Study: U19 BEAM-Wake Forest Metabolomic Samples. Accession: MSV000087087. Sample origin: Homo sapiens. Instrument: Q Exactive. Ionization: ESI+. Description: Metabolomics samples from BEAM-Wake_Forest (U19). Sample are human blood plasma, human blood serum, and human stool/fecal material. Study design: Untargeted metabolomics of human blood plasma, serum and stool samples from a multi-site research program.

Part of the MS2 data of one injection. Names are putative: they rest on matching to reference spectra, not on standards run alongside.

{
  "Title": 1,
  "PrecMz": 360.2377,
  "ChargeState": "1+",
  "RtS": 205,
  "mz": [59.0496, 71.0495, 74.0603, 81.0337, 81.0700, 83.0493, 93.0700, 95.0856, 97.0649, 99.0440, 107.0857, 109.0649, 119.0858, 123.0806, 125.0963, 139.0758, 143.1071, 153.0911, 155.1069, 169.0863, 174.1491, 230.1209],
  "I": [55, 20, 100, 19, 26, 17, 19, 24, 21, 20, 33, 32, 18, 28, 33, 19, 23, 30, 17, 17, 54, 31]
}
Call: Ion formula C18H34NO6+; adduct and structure open. (p = 1.00).
Peak formulas, by exact mass: m/z 59.0496 C3H7O+ | m/z 71.0495 C4H7O+ | m/z 81.0337 C5H5O+ | m/z 81.0700 C6H9+ | m/z 83.0493 C5H7O+ | m/z 93.0700 C7H9+ | m/z 95.0856 C7H11+ | m/z 97.0649 C6H9O+ | m/z 99.0440 C5H7O2+ | m/z 107.0857 C8H11+ | m/z 109.0649 C7H9O+ | m/z 119.0858 C9H11+ | m/z 123.0806 C8H11O+ | m/z 125.0963 C8H13O+ | m/z 139.0758 C8H11O2+ | m/z 143.1071 C8H15O2+ | m/z 153.0911 C9H13O2+ | m/z 155.1069 C9H15O2+ | m/z 169.0863 C9H13O3+ | m/z 174.1491 C9H20NO2+

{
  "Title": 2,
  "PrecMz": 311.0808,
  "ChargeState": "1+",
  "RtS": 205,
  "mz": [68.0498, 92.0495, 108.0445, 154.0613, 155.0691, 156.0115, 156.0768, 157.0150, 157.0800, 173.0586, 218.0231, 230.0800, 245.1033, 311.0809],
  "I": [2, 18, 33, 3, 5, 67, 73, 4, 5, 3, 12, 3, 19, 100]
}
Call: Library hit: Sulfadimethoxine; C12H14N4O4S; [M+H]+; c1cc(S(=O)(=O)Nc2cc(OC)nc(OC)n2)ccc1N. Ambiguous: Sulfadoxine (COc1ncnc(NS(=O)(=O)c2ccc(N)cc2)c1OC) fits too.
Peak formulas, by exact mass: m/z 92.0495 C6H6N+ | m/z 108.0445 C6H6NO+ | m/z 154.0613 C6H8N3O2+ | m/z 156.0115 C6H6NO2S+ | m/z 156.0768 C6H10N3O2+ | m/z 218.0231 C6H8N3O4S+ (C6H7N lost) | m/z 245.1033 C12H13N4O2+ (H2O2S lost) | m/z 311.0809 C12H15N4O4S+ precursor

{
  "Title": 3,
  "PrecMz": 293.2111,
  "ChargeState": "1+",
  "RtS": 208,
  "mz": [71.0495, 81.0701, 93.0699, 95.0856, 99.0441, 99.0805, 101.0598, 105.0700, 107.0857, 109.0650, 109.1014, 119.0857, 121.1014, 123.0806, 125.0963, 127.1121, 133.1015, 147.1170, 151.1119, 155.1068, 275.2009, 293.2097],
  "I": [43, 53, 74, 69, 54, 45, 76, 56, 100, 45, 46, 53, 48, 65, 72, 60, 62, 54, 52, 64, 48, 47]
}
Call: Ion formula C18H29O3+; adduct and structure open. (p = 1.00).
Peak formulas, by exact mass: m/z 71.0495 C4H7O+ | m/z 81.0701 C6H9+ | m/z 93.0699 C7H9+ | m/z 95.0856 C7H11+ | m/z 99.0441 C5H7O2+ | m/z 99.0805 C6H11O+ | m/z 101.0598 C5H9O2+ | m/z 105.0700 C8H9+ | m/z 107.0857 C8H11+ | m/z 109.0650 C7H9O+ | m/z 109.1014 C8H13+ | m/z 119.0857 C9H11+ | m/z 121.1014 C9H13+ | m/z 123.0806 C8H11O+ | m/z 125.0963 C8H13O+ | m/z 127.1121 C8H15O+ | m/z 133.1015 C10H13+ | m/z 147.1170 C11H15+ | m/z 151.1119 C10H15O+ | m/z 155.1068 C9H15O2+ | m/z 275.2009 C18H27O2+ (H2O lost) | m/z 293.2097 C18H29O3+ precursor

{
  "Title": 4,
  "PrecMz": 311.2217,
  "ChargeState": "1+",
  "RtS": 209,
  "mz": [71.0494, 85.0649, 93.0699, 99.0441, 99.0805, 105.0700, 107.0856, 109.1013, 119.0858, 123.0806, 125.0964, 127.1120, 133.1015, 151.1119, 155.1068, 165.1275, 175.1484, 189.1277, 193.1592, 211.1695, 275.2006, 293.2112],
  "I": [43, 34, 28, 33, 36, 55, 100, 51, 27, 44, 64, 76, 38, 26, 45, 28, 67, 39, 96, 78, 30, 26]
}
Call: Ion formula C18H31O4+; adduct and structure open. (p = 1.00).
Peak formulas, by exact mass: m/z 71.0494 C4H7O+ | m/z 85.0649 C5H9O+ | m/z 93.0699 C7H9+ | m/z 99.0441 C5H7O2+ | m/z 99.0805 C6H11O+ | m/z 105.0700 C8H9+ | m/z 107.0856 C8H11+ | m/z 109.1013 C8H13+ | m/z 119.0858 C9H11+ | m/z 123.0806 C8H11O+ | m/z 125.0964 C8H13O+ | m/z 127.1120 C8H15O+ | m/z 133.1015 C10H13+ | m/z 151.1119 C10H15O+ | m/z 155.1068 C9H15O2+ | m/z 165.1275 C11H17O+ | m/z 175.1484 C13H19+ | m/z 193.1592 C13H21O+ | m/z 211.1695 C13H23O2+ | m/z 275.2006 C18H27O2+ (2 H2O lost) | m/z 293.2112 C18H29O3+ (H2O lost)

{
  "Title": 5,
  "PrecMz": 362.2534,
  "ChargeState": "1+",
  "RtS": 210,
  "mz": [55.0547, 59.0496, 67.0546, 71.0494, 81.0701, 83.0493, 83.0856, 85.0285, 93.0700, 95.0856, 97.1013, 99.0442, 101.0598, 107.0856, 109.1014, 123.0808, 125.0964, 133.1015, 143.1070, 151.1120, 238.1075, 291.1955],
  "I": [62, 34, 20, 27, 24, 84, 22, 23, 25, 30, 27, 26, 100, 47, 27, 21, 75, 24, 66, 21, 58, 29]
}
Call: C18H36NO6+; most likely C18H32O6 as [M+NH4]+. No structure assigned. (p = 0.95).
Ranked candidates for C18H32O6 [M+NH4]+: delta14-10-PhytoF, CCC(O)C=CC1OC(C(O)CCCCCCCC(=O)O)CC1O, p=8% | FA 18:2+4O, CCC(O)C1CC(O)C(C=CC(O)CCCCCCCC(=O)O)O1, p=5% | delta10-13-PhytoF, CCC1OC(C(O)C=CC(O)CCCCCCCC(=O)O)CC1O, p=5% | delta14-9-PhytoF, CCC(O)C=CC(O)C1CC(O)C(CCCCCCCC(=O)O)O1, p=4% | other, p=78%
Peak formulas, by exact mass: m/z 55.0547 C4H7+ | m/z 59.0496 C3H7O+ | m/z 67.0546 C5H7+ | m/z 71.0494 C4H7O+ | m/z 81.0701 C6H9+ | m/z 83.0493 C5H7O+ | m/z 83.0856 C6H11+ | m/z 85.0285 C4H5O2+ | m/z 93.0700 C7H9+ | m/z 95.0856 C7H11+ | m/z 97.1013 C7H13+ | m/z 99.0442 C5H7O2+ | m/z 101.0598 C5H9O2+ | m/z 107.0856 C8H11+ | m/z 109.1014 C8H13+ | m/z 123.0808 C8H11O+ | m/z 125.0964 C8H13O+ | m/z 133.1015 C10H13+ | m/z 143.1070 C8H15O2+ | m/z 151.1120 C10H15O+ | m/z 291.1955 C18H27O3+ (H9NO3 lost)

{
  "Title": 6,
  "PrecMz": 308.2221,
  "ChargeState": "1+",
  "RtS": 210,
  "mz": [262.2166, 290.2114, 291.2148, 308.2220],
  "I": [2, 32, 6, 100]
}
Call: C18H30NO3+; most likely C18H29NO3 as [M+H]+. No structure assigned. (p = 0.99).
Ranked candidates for C18H29NO3 [M+H]+: 1-hydroxy-12-(5-hydroxy-6-methylpyridin-2-yl)dodecan-6-one, Cc1nc(CCCCCCC(=O)CCCCCO)ccc1O, p=6% | 12-(4-hydroxyanilino)dodecanoic acid, O=C(O)CCCCCCCCCCCNc1ccc(O)cc1, p=4% | O=C(O)CC1(CN2CC3(CCCCC3)CC2=O)CCCCC1, p=3% | other, p=87%
Peak formulas, by exact mass: m/z 262.2166 C17H28NO+ (CH2O2 lost) | m/z 290.2114 C18H28NO2+ (H2O lost) | m/z 308.2220 C18H30NO3+ precursor

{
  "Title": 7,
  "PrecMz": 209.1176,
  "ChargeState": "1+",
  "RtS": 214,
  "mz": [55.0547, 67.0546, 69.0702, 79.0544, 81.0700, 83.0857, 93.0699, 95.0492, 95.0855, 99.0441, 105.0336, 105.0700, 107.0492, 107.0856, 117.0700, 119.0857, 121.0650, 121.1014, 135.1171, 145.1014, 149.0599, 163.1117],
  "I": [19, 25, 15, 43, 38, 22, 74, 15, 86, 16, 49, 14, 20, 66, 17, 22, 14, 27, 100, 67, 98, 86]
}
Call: Ion formula C12H17O3+; adduct and structure open. (p = 1.00).
Peak formulas, by exact mass: m/z 55.0547 C4H7+ | m/z 67.0546 C5H7+ | m/z 69.0702 C5H9+ | m/z 79.0544 C6H7+ | m/z 81.0700 C6H9+ | m/z 83.0857 C6H11+ | m/z 93.0699 C7H9+ | m/z 95.0492 C6H7O+ | m/z 95.0855 C7H11+ | m/z 99.0441 C5H7O2+ | m/z 105.0336 C7H5O+ | m/z 105.0700 C8H9+ | m/z 107.0492 C7H7O+ | m/z 107.0856 C8H11+ | m/z 117.0700 C9H9+ (C3H8O3 lost) | m/z 119.0857 C9H11+ (C3H6O3 lost) | m/z 121.0650 C8H9O+ (C4H8O2 lost) | m/z 121.1014 C9H13+ (C3H4O3 lost) | m/z 135.1171 C10H15+ (C2H2O3 lost) | m/z 145.1014 C11H13+ (CH2O2 + H2O lost) | m/z 149.0599 C9H9O2+ (C3H8O lost) | m/z 163.1117 C11H15O+ (CH2O2 lost)

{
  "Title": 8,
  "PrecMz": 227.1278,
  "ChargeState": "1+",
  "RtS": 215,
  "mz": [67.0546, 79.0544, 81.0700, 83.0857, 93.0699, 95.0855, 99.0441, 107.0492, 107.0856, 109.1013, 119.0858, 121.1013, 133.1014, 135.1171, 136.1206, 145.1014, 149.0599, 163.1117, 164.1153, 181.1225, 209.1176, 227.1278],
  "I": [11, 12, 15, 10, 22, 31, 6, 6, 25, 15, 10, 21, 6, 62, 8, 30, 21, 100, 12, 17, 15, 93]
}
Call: Ion formula C12H19O4+; adduct and structure open. (p = 1.00).
Peak formulas, by exact mass: m/z 67.0546 C5H7+ | m/z 79.0544 C6H7+ | m/z 81.0700 C6H9+ | m/z 83.0857 C6H11+ | m/z 93.0699 C7H9+ | m/z 95.0855 C7H11+ | m/z 99.0441 C5H7O2+ | m/z 107.0492 C7H7O+ | m/z 107.0856 C8H11+ | m/z 109.1013 C8H13+ | m/z 119.0858 C9H11+ | m/z 121.1013 C9H13+ | m/z 133.1014 C10H13+ (C2H6O4 lost) | m/z 135.1171 C10H15+ (C2H4O4 lost) | m/z 145.1014 C11H13+ (CH6O4 lost) | m/z 149.0599 C9H9O2+ (C3H10O2 lost) | m/z 163.1117 C11H15O+ (CH2O2 + H2O lost) | m/z 181.1225 C11H17O2+ (CH2O2 lost) | m/z 209.1176 C12H17O3+ (H2O lost) | m/z 227.1278 C12H19O4+ precursor

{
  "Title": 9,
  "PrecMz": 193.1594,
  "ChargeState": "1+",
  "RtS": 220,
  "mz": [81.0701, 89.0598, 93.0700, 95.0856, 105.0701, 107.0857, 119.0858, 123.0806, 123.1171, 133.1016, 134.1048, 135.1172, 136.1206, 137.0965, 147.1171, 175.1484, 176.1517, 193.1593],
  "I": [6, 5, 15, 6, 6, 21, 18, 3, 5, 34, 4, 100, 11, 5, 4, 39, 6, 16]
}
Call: C13H21O+; most likely C13H20O as [M+H]+. No structure assigned. (p = 0.80).
Ranked candidates for C13H20O [M+H]+: Ionone, CC(=O)C=CC1C(C)=CCCC1(C)C, p=10% | 1-(3-methyl-6-prop-1-en-2-ylcyclohex-2-en-1-yl)propan-2-one, C=C(C)C1CCC(C)=CC1CC(C)=O, p=5% | pseudoionone, CC(=O)C=CC=C(C)CCC=C(C)C, p=4% | other, p=81%
Peak formulas, by exact mass: m/z 81.0701 C6H9+ | m/z 93.0700 C7H9+ | m/z 95.0856 C7H11+ (C6H10O lost) | m/z 105.0701 C8H9+ (C5H12O lost) | m/z 107.0857 C8H11+ (C5H10O lost) | m/z 119.0858 C9H11+ (C4H10O lost) | m/z 123.1171 C9H15+ (C4H6O lost) | m/z 133.1016 C10H13+ (C3H8O lost) | m/z 135.1172 C10H15+ (C3H6O lost) | m/z 137.0965 C9H13O+ (C4H8 lost) | m/z 147.1171 C11H15+ (C2H6O lost) | m/z 175.1484 C13H19+ (H2O lost) | m/z 193.1593 C13H21O+ precursor

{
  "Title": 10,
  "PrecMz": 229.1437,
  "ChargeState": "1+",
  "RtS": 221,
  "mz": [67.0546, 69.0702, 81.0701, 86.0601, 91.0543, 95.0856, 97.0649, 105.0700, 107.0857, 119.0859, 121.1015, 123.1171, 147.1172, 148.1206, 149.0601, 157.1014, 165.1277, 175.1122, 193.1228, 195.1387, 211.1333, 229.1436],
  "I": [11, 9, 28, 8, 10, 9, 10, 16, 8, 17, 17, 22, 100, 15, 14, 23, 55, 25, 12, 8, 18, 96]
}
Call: C12H20O4, [M+H]+: FA 12:2;O2 or an isomer (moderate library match).
Peak formulas, by exact mass: m/z 67.0546 C5H7+ | m/z 69.0702 C5H9+ | m/z 81.0701 C6H9+ | m/z 91.0543 C7H7+ | m/z 95.0856 C7H11+ | m/z 97.0649 C6H9O+ | m/z 105.0700 C8H9+ | m/z 107.0857 C8H11+ | m/z 119.0859 C9H11+ | m/z 121.1015 C9H13+ | m/z 123.1171 C9H15+ | m/z 147.1172 C11H15+ (CH6O4 lost) | m/z 157.1014 C12H13+ (H8O4 lost) | m/z 165.1277 C11H17O+ (CH2O2 + H2O lost) | m/z 175.1122 C12H15O+ (3 H2O lost) | m/z 193.1228 C12H17O2+ (2 H2O lost) | m/z 229.1436 C12H21O4+ precursor

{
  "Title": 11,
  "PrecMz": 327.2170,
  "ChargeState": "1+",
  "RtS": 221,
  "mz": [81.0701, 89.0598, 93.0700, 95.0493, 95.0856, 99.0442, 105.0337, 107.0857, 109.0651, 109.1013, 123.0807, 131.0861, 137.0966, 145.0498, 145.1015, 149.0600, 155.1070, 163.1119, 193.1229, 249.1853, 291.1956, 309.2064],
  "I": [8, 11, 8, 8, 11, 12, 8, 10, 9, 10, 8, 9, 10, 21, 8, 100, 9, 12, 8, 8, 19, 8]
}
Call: Ion formula C18H31O5+; adduct and structure open. (p = 0.93).
Peak formulas, by exact mass: m/z 81.0701 C6H9+ | m/z 93.0700 C7H9+ | m/z 95.0493 C6H7O+ | m/z 95.0856 C7H11+ | m/z 99.0442 C5H7O2+ | m/z 105.0337 C7H5O+ | m/z 107.0857 C8H11+ | m/z 109.0651 C7H9O+ | m/z 109.1013 C8H13+ | m/z 123.0807 C8H11O+ | m/z 131.0861 C10H11+ | m/z 137.0966 C9H13O+ | m/z 145.0498 C6H9O4+ | m/z 145.1015 C11H13+ | m/z 149.0600 C9H9O2+ | m/z 155.1070 C9H15O2+ | m/z 163.1119 C11H15O+ | m/z 193.1229 C12H17O2+ | m/z 249.1853 C16H25O2+ (C2H6O3 lost) | m/z 291.1956 C18H27O3+ (2 H2O lost) | m/z 309.2064 C18H29O4+ (H2O lost)

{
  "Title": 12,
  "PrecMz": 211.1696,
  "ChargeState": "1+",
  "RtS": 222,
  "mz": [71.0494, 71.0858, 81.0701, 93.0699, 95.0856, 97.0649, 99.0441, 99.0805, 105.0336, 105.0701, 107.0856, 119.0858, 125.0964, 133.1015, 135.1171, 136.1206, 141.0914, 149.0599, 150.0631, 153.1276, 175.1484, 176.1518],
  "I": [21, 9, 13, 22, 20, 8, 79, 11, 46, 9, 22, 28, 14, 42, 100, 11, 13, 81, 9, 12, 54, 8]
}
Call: C13H23O2+; most likely C13H22O2 as [M+H]+. No structure assigned. (p = 0.99).
Peak formulas, by exact mass: m/z 71.0494 C4H7O+ | m/z 71.0858 C5H11+ | m/z 81.0701 C6H9+ | m/z 93.0699 C7H9+ | m/z 95.0856 C7H11+ | m/z 97.0649 C6H9O+ | m/z 99.0441 C5H7O2+ | m/z 99.0805 C6H11O+ | m/z 105.0701 C8H9+ | m/z 107.0856 C8H11+ | m/z 125.0964 C8H13O+ (C5H10O lost) | m/z 133.1015 C10H13+ (C3H10O2 lost) | m/z 135.1171 C10H15+ (C3H8O2 lost) | m/z 141.0914 C8H13O2+ (C5H10 lost) | m/z 153.1276 C10H17O+ (C3H6O lost) | m/z 175.1484 C13H19+ (2 H2O lost)

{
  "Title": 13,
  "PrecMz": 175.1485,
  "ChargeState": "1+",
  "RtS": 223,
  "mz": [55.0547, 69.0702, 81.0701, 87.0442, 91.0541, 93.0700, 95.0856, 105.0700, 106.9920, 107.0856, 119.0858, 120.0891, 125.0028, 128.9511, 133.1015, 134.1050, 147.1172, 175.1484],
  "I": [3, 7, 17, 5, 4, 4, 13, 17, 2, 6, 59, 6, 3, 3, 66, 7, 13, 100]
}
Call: Ion formula C13H19+; adduct and structure open. (p = 1.00).
Peak formulas, by exact mass: m/z 55.0547 C4H7+ | m/z 69.0702 C5H9+ | m/z 81.0701 C6H9+ (C7H10 lost) | m/z 91.0541 C7H7+ (C6H12 lost) | m/z 93.0700 C7H9+ (C6H10 lost) | m/z 95.0856 C7H11+ (C6H8 lost) | m/z 105.0700 C8H9+ (C5H10 lost) | m/z 107.0856 C8H11+ (C5H8 lost) | m/z 119.0858 C9H11+ (C4H8 lost) | m/z 133.1015 C10H13+ (C3H6 lost) | m/z 147.1172 C11H15+ (C2H4 lost) | m/z 175.1484 C13H19+ precursor

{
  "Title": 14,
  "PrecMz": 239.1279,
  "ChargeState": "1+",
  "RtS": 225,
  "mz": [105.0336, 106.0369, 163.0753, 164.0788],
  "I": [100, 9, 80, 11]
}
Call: C13H19O4+; most likely C13H18O4 as [M+H]+. No structure assigned. Likely class: Benzene and substituted derivatives. (p = 0.96).
Peak formulas, by exact mass: m/z 105.0336 C7H5O+ | m/z 163.0753 C10H11O2+ (C3H8O2 lost)

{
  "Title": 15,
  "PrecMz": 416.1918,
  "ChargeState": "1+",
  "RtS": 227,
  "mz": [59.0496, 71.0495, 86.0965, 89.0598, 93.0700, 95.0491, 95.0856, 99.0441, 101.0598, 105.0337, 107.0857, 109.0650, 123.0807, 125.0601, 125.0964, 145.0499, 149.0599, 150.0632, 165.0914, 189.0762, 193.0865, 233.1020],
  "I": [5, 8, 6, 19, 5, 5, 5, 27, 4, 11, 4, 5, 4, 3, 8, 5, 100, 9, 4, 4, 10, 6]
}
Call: C19H30NO9+; most likely C19H26O9 as [M+NH4]+. No structure assigned. Likely class: Benzene and substituted derivatives. (p = 0.93).
Ranked candidates for C19H26O9 [M+NH4]+: O=C(CCC(=O)OCCOCCOC(=O)c1ccccc1)OCCOCCO (in silico), p=11% | other, p=89%
Peak formulas, by exact mass: m/z 59.0496 C3H7O+ | m/z 71.0495 C4H7O+ | m/z 89.0598 C4H9O2+ | m/z 93.0700 C7H9+ | m/z 95.0491 C6H7O+ | m/z 95.0856 C7H11+ | m/z 99.0441 C5H7O2+ | m/z 105.0337 C7H5O+ | m/z 107.0857 C8H11+ | m/z 109.0650 C7H9O+ | m/z 123.0807 C8H11O+ | m/z 125.0964 C8H13O+ | m/z 145.0499 C6H9O4+ | m/z 149.0599 C9H9O2+ | m/z 189.0762 C8H13O5+ | m/z 193.0865 C11H13O3+ | m/z 233.1020 C10H17O6+

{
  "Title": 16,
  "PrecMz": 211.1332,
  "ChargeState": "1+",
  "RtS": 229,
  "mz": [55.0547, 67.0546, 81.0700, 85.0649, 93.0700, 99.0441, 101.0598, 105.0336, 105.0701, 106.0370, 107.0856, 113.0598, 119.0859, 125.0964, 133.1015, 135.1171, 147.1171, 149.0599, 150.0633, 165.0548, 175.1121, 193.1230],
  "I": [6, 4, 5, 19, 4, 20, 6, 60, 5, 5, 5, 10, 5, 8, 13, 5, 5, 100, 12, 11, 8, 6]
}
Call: Ion formula C12H19O3+; adduct and structure open. (p = 1.00).
Peak formulas, by exact mass: m/z 55.0547 C4H7+ | m/z 67.0546 C5H7+ | m/z 81.0700 C6H9+ | m/z 85.0649 C5H9O+ | m/z 99.0441 C5H7O2+ | m/z 101.0598 C5H9O2+ | m/z 105.0336 C7H5O+ | m/z 105.0701 C8H9+ | m/z 107.0856 C8H11+ | m/z 113.0598 C6H9O2+ (C6H10O lost) | m/z 119.0859 C9H11+ (C3H8O3 lost) | m/z 125.0964 C8H13O+ (C4H6O2 lost) | m/z 133.1015 C10H13+ (C2H6O3 lost) | m/z 135.1171 C10H15+ (C2H4O3 lost) | m/z 147.1171 C11H15+ (CH2O2 + H2O lost) | m/z 149.0599 C9H9O2+ (C3H10O lost) | m/z 175.1121 C12H15O+ (2 H2O lost) | m/z 193.1230 C12H17O2+ (H2O lost)

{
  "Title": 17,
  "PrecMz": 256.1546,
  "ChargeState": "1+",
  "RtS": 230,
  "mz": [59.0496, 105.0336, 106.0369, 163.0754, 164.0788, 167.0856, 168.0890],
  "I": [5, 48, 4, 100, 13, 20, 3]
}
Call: C13H22NO4+; most likely C13H18O4 as [M+NH4]+. No structure assigned. (p = 0.96).
Ranked candidates for C13H18O4 [M+NH4]+: 1-(2-hydroxypropoxy)propan-2-yl benzoate, CC(O)COCC(C)OC(=O)c1ccccc1, p=13% | 1-(1-hydroxypropan-2-yloxy)propan-2-yl benzoate, CC(CO)OCC(C)OC(=O)c1ccccc1, p=10% | 2-(2-hydroxypropoxy)propyl benzoate, CC(O)COC(C)COC(=O)c1ccccc1, p=4% | 2-(1-hydroxypropan-2-yloxy)propyl benzoate, CC(CO)OC(C)COC(=O)c1ccccc1, p=3% | other, p=70%
Peak formulas, by exact mass: m/z 59.0496 C3H7O+ | m/z 105.0336 C7H5O+ | m/z 163.0754 C10H11O2+ (C3H11NO2 lost) | m/z 167.0856 C13H11+ (H11NO4 lost)

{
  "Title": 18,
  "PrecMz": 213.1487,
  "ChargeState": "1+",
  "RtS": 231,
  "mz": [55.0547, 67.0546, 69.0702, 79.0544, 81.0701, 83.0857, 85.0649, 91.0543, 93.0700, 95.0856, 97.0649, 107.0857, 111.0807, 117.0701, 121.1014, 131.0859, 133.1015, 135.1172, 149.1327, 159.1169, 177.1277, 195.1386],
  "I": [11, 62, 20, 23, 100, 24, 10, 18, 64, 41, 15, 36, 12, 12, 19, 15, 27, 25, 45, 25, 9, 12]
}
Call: Ion formula C12H21O3+; adduct and structure open. (p = 1.00).
Peak formulas, by exact mass: m/z 55.0547 C4H7+ | m/z 67.0546 C5H7+ | m/z 69.0702 C5H9+ | m/z 79.0544 C6H7+ | m/z 81.0701 C6H9+ | m/z 83.0857 C6H11+ | m/z 85.0649 C5H9O+ | m/z 91.0543 C7H7+ | m/z 93.0700 C7H9+ | m/z 95.0856 C7H11+ | m/z 97.0649 C6H9O+ | m/z 107.0857 C8H11+ | m/z 111.0807 C7H11O+ | m/z 117.0701 C9H9+ (C3H12O3 lost) | m/z 121.1014 C9H13+ (C3H8O3 lost) | m/z 131.0859 C10H11+ (C2H10O3 lost) | m/z 133.1015 C10H13+ (C2H8O3 lost) | m/z 135.1172 C10H15+ (C2H6O3 lost) | m/z 149.1327 C11H17+ (CH2O2 + H2O lost) | m/z 159.1169 C12H15+ (3 H2O lost) | m/z 177.1277 C12H17O+ (2 H2O lost) | m/z 195.1386 C12H19O2+ (H2O lost)

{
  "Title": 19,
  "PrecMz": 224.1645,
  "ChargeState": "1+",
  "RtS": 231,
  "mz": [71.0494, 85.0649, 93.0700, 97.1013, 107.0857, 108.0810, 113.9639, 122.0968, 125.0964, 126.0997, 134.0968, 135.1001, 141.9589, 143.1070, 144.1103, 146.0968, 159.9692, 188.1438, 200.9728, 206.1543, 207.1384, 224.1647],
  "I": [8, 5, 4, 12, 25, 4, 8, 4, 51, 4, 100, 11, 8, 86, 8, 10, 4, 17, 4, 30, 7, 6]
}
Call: Ion formula C13H22NO2+; adduct and structure open. (p = 1.00).
Peak formulas, by exact mass: m/z 71.0494 C4H7O+ | m/z 85.0649 C5H9O+ | m/z 97.1013 C7H13+ | m/z 107.0857 C8H11+ | m/z 108.0810 C7H10N+ | m/z 125.0964 C8H13O+ (C5H9NO lost) | m/z 134.0968 C9H12N+ (C4H10O2 lost) | m/z 143.1070 C8H15O2+ (C5H7N lost) | m/z 146.0968 C10H12N+ (C3H10O2 lost) | m/z 188.1438 C13H18N+ (2 H2O lost) | m/z 206.1543 C13H20NO+ (H2O lost) | m/z 207.1384 C13H19O2+ (NH3 lost) | m/z 224.1647 C13H22NO2+ precursor

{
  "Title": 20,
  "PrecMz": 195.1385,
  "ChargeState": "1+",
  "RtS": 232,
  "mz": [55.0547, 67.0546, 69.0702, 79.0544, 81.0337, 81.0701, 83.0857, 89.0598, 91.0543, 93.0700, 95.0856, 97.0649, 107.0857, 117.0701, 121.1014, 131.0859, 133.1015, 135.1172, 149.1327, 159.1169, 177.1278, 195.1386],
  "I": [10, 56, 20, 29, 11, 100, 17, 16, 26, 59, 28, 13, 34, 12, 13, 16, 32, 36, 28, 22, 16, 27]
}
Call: Ion formula C12H19O2+; adduct and structure open. (p = 1.00).
Peak formulas, by exact mass: m/z 55.0547 C4H7+ | m/z 67.0546 C5H7+ | m/z 69.0702 C5H9+ | m/z 79.0544 C6H7+ | m/z 81.0337 C5H5O+ | m/z 81.0701 C6H9+ | m/z 83.0857 C6H11+ | m/z 91.0543 C7H7+ | m/z 93.0700 C7H9+ | m/z 95.0856 C7H11+ | m/z 97.0649 C6H9O+ (C6H10O lost) | m/z 107.0857 C8H11+ (C4H8O2 lost) | m/z 117.0701 C9H9+ (C3H10O2 lost) | m/z 121.1014 C9H13+ (C3H6O2 lost) | m/z 131.0859 C10H11+ (C2H8O2 lost) | m/z 133.1015 C10H13+ (C2H6O2 lost) | m/z 135.1172 C10H15+ (C2H4O2 lost) | m/z 149.1327 C11H17+ (CH2O2 lost) | m/z 159.1169 C12H15+ (2 H2O lost) | m/z 177.1278 C12H17O+ (H2O lost) | m/z 195.1386 C12H19O2+ precursor
